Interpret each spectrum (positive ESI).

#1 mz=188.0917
>70%: 128.070 [C6H10NO2+ (C2H4O2 lost)], 188.091 [precursor] | 30-70%: 142.050 [C6H8NO3+ (C2H6O lost)], 142.086 [C7H12NO2+ (CH2O2 lost)] | 10-30%: 114.055 [C5H8NO2+ (C3H6O2 lost)], 170.081 [C8H12NO3+ (H2O lost)] | <10%: 84.045 [C4H6NO+ (C4H8O3 lost)], 124.075, 142.122, 170.044, 170.117
Call: C8H14NO4+; most likely C8H13NO4 as [M+H]+. No structure assigned. Class: Carboxylic acids and derivatives. Estimated probability 0.96. Eluted at 1.0 min.
Possible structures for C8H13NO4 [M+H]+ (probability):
1-(2-carboxyethyl)pyrrolidine-2-carboxylic acid, O=C(O)CCN1CCCC1C(=O)O (50%)
something else (50%)

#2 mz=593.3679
>70%: 271.205 [C19H27O+], 431.315 [C27H43O4+ (C6H10O5 lost)] | 30-70%: 253.195 [C19H25+], 413.304 [C27H41O3+ (C6H12O6 lost)] | 10-30%: 85.029 [C4H5O2+], 575.359 [C33H51O8+ (H2O lost)], 593.367 [precursor] | <10%: 107.086 [C8H11+], 109.101 [C8H13+], 113.060 [C6H9O2+], 121.101 [C9H13+], 127.039 [C6H7O3+], 147.116 [C11H15+], 149.096 [C10H13O+], 157.101 [C12H13+], 159.117 [C12H15+], 355.262, 433.258 [C25H37O6+ (C8H16O3 lost)]
Call: Ion formula C33H53O9+; adduct and structure open. Class: Steroids and steroid derivatives. Estimated probability 1.00. Eluted at 8.6 min.

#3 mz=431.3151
>70%: 271.205 [C19H27O+ (C8H16O3 lost)], 431.315 [precursor] | 30-70%: 253.194 [C19H25+ (C8H18O4 lost)], 413.304 [C27H41O3+ (H2O lost)] | 10-30%: 355.262 [C24H35O2+ (C3H8O2 lost)] | <10%: 85.065 [C5H9O+], 107.085, 109.101, 113.060 [C6H9O2+], 121.101 [C9H13+], 145.101, 147.117 [C11H15+], 157.101 [C12H13+], 159.116 [C12H15+], 171.116, 175.111, 197.133, 395.295
Call: Ion formula C27H43O4+; adduct and structure open. Class: Steroids and steroid derivatives. Estimated probability 1.00. Eluted at 8.2 min.

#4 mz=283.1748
>70%: 89.060 [C4H9O2+ (piece *CCOCCO)] | 30-70%: 133.086 [C6H13O3+ (piece *CCOCCOCCO)], 283.175 [precursor] | 10-30%: 114.961, 177.112 [C8H17O4+ (piece *CCOCCOCCOCCO)] | <10%: 107.070, 171.024, 195.123 [C8H19O5+ (piece *OCCOCCOCCOCCO)], 227.086, 239.148, 265.069
Call: [M+H]+, C12H26O7, OCCOCCOCCOCCOCCOCCO, Hexaethylene glycol [level 2]. (Organic oxygen compounds / Organooxygen compounds). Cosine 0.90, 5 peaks. Eluted at 2.7 min.

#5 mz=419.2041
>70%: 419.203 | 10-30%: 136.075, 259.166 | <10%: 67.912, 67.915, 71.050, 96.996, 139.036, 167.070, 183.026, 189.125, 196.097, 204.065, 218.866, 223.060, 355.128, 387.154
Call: Not annotated. Eluted at 8.4 min.

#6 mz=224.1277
>70%: 178.086 [C10H12NO2+ (C2H6O lost)] | 10-30%: 132.081 [C9H10N+ (C3H8O3 lost)], 224.127 [precursor] | <10%: 165.054, 200.972
Call: Ion formula C12H18NO3+; adduct and structure open. Estimated probability 0.97. Eluted at 1.6 min.

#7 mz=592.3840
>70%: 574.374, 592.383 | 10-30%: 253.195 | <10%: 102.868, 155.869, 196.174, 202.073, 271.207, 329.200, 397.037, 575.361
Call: No confident match or formula. Eluted at 6.7 min.

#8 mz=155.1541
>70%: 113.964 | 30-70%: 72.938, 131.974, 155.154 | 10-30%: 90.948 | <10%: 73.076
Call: Unknown. Eluted at 3.1 min.

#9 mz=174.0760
>70%: 128.071 [C6H10NO2+ (CH2O2 lost)], 174.075 [precursor] | 30-70%: 156.065 [C7H10NO3+ (H2O lost)] | 10-30%: 110.060 [C6H8NO+ (CH2O2 + H2O lost)], 114.055 [C5H8NO2+ (C2H4O2 lost)], 128.107, 156.101 | <10%: 70.066, 84.045 [C4H6NO+ (C3H6O3 lost)], 84.081, 95.049 [C6H7O+ (CH5NO3 lost)], 96.045, 100.076, 110.097, 112.076 [C6H10NO+ (CH2O3 lost)], 138.055 [C7H8NO2+ (2 H2O lost)], 151.937, 156.039
Call: Ion formula C7H12NO4+; adduct and structure open. Class: Carboxylic acids and derivatives. Estimated probability 1.00. Eluted at 1.0 min.

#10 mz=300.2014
>70%: 283.175 [C12H27O7+ (NH3 lost)] | 30-70%: 89.060 [C4H9O2+ (piece *CCOCCO)], 133.086 [C6H13O3+ (piece *CCOCCOCCO)] | 10-30%: 177.112 | <10%: 187.000, 195.122
Call: [M+NH4]+ of C12H26O7: Hexaethylene glycol, OCCOCCOCCOCCOCCOCCO. Class: Organooxygen compounds. Estimated probability 0.93. Eluted at 2.7 min.
Possible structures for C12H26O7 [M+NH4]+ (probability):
Hexaethylene glycol, OCCOCCOCCOCCOCCOCCO (93%)
something else (7%)

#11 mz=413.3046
>70%: 413.304 [precursor] | 10-30%: 253.195 [C19H25+ (C8H16O3 lost)], 271.205 [C19H27O+ (C8H14O2 lost)] | <10%: 81.070 [C6H9+], 85.065 [C5H9O+], 107.086 [C8H11+], 121.101 [C9H13+], 125.096 [C8H13O+], 151.112 [C10H15O+], 157.101 [C12H13+], 167.106 [C10H15O2+], 181.121, 213.164 [C16H21+], 229.160 [C16H21O+ (C11H20O2 lost)], 231.174 [C16H23O+ (C11H18O2 lost)], 269.189 [C19H25O+ (C8H16O2 lost)], 315.232 [C21H31O2+ (C6H10O lost)], 395.292
Call: Ion formula C27H41O3+; adduct and structure open. Class: Steroids and steroid derivatives. Estimated probability 1.00. Eluted at 8.4 min.
Possible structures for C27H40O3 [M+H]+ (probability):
C=C1CCC2(OC1)OC1CC3C4CC=C5CCCC(O)C5(C)C4CCC3(C)C1C2C (24%)
Episceptrumgenin, C=C1CCC2(OC1)OC1CC3C4CC=C5CC(O)CCC5(C)C4CCC3(C)C1C2C (19%)
something else (57%)

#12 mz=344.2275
>70%: 327.201 [C14H31O8+ (NH3 lost)] | 30-70%: 89.060 [C4H9O2+ (piece *CCOCCO)], 133.086 [C6H13O3+ (piece *CCOCCOCCO)] | 10-30%: 177.112 [C8H17O4+ (piece *CCOCCOCCOCCO)] | <10%: 221.139, 239.149, 283.174, 344.228 [precursor]
Call: [M+NH4]+ of C14H30O8: heptaethylene glycol, OCCOCCOCCOCCOCCOCCOCCO. Class: Organooxygen compounds. Estimated probability 0.94. Eluted at 3.7 min.
Possible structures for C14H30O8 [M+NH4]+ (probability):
heptaethylene glycol, OCCOCCOCCOCCOCCOCCOCCO (94%)
something else (6%)

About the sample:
Sample origin: Solanum argenteum
MS platform: Q Exactive Plus
Study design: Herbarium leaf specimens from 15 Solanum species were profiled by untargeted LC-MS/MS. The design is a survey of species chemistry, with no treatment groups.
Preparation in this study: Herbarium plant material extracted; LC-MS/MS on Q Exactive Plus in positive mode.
Sample metadata: material: herbarium plant specimen; method: positive mode, Q Exactive Plus
Title: RFA Herbarium Solanum samples 2018
